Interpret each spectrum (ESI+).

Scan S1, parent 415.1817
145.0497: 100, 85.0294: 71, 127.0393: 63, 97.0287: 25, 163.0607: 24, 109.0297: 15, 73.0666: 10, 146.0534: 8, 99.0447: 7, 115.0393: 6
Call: Likely formula C16H30O12 ([M+H]+, ion C16H31O12+). (p = 0.98). Eluted at 0.4 min.
Assigned peaks: 163.0607 C6H11O5+; 145.0497 C6H9O4+; 127.0393 C6H7O3+; 115.0393 C5H7O3+; 99.0447 C5H7O2+; 97.0287 C5H5O2+; 85.0294 C4H5O2+

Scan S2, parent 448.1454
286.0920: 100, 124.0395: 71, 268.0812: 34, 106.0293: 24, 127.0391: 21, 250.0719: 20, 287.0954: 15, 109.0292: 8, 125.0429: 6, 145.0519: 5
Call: Likely formula C18H25NO12 ([M+H]+, ion C18H26NO12+). (p = 0.99). Eluted at 0.5 min.
Assigned peaks: 286.0920 C12H16NO7+ loss of C6H10O5; 268.0812 C12H14NO6+ loss of C6H12O6; 250.0719 C12H12NO5+ loss of C6H14O7; 127.0391 C6H7O3+; 124.0395 C6H6NO2+; 109.0292 C6H5O2+; 106.0293 C6H4NO+
Chance of each structure for C18H25NO12 [M+H]+: O=C(OCC1OC(OC2(CO)OC(CO)C(O)C2O)C(O)C(O)C1O)c1cccnc1 (in silico): 16%; O=C(OCC1OC(OC2OC(CO)C(O)C(O)C2O)C(O)C(O)C1O)c1cccnc1 (in silico): 5%; none of these: 79%

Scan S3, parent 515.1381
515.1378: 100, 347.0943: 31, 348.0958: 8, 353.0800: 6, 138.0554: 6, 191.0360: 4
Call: Likely formula C20H28O14 ([M+Na]+, ion C20H28NaO14+). (p = 0.97). Eluted at 0.7 min.
Assigned peaks: 515.1378 C20H28NaO14+ (precursor); 347.0943 C12H20NaO10+ loss of C8H8O4

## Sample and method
Source given for the study: food metagenome
Acquired on: maXis
Material: food
Extract: ethanol-water
Method: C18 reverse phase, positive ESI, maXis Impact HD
Project: GFOP - Food - Plate1-26;28
Repository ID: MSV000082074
